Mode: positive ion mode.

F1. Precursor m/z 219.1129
strong (>30%): 219.1131 [C12H15N2O2+ precursor]
medium (5-30%): 56.0493 [C3H6N+ (C9H9NO2 lost)] 72.0802 [C4H10N+ (C8H5NO2 lost)] 74.0598 [C3H8NO+ (C9H7NO lost)] 84.0807 [C5H10N+ (C7H5NO2 lost)] 91.0542 [C7H7+ (C5H8N2O2 lost)] 120.0807 [C8H10N+ (C4H5NO2 lost)] 160.0992 [C10H12N2+•] 173.1073 [C11H13N2+ (CH2O2 lost)] 174.1154 [C11H14N2+•] 203.1425
weak (<5%): 68.8988
What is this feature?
The ion is C12H15N2O2+. Eluted at 2.6 min.
Chance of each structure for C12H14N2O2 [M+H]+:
- 32% 2-(2,5,6-trimethylbenzimidazol-1-yl)acetic acid, Cc1cc2nc(C)n(CC(=O)O)c2cc1C
- 68% not listed

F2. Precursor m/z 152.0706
strong (>30%): 106.0649 [C7H8N+ (CH2O2 lost)] 110.0598 [C6H8NO+ (C2H2O lost)]
medium (5-30%): 65.0386 [C5H5+ (C3H5NO2 lost)] 67.0540 [C5H7+ (C3H3NO2 lost)] 69.0332 [C4H5O+ (C4H5NO lost)] 79.0540 [C6H7+ (C2H3NO2 lost)] 80.0492 [C5H6N+ (C3H4O2 lost)] 81.0333 [C5H5O+ (C3H5NO lost)] 82.0649 [C5H8N+ (C3H2O2 lost)] 96.0444 [C5H6NO+ (C3H4O lost)] 109.0516 124.0757 [C7H10NO+ (CO lost)] 134.0598 [C8H8NO+ (H2O lost)] 152.0704 [C8H10NO2+ precursor]
What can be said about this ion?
The ion is C8H10NO2+. Eluted at 2.6 min.

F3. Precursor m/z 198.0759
strong (>30%): 82.0649 [C5H8N+ (C4H4O4 lost)] 86.0598 [C4H8NO+ (C5H4O3 lost)] 106.0649 [C7H8N+ (C2H4O4 lost)] 114.0547 [C5H8NO2+ (C4H4O2 lost)]
medium (5-30%): 67.0540 [C5H7+ (C4H5NO4 lost)] 68.0492 [C4H6N+ (C5H6O4 lost)] 69.0333 [C4H5O+ (C5H7NO3 lost)] 70.0649 [C4H8N+ (C5H4O4 lost)] 84.0441 [C4H6NO+ (C5H6O3 lost)] 96.0442 [C5H6NO+ (C4H6O3 lost)] 110.0599 [C6H8NO+ (C3H4O3 lost)] 124.0755 [C7H10NO+ (C2H2O3 lost)] 152.0704 [C8H10NO2+ (CH2O2 lost)] 152.1068
What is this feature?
C9H12NO4+; most likely C9H11NO4 as [M+H]+. No structure assigned. Eluted at 2.6 min.
Chance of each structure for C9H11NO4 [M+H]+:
- 13% 1-but-2-ynoyl-4-hydroxypyrrolidine-2-carboxylic acid, CC#CC(=O)N1CC(O)CC1C(=O)O
- 4% 1-(2-methylprop-2-enoyl)-5-oxopyrrolidine-2-carboxylic acid, C=C(C)C(=O)N1C(=O)CCC1C(=O)O
- 83% not listed

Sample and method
Source: Amycolatopsis japonicum
Mass spectrometer: Orbitrap ID-X
Preparation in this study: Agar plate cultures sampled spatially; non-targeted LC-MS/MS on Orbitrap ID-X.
Setting: agar plate
Genotype: EDDS gene deletion mutant
Data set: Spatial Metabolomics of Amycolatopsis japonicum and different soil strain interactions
Keywords: Amycolatopsis japonicum, Soil bacteria, Metabolic interaction
MassIVE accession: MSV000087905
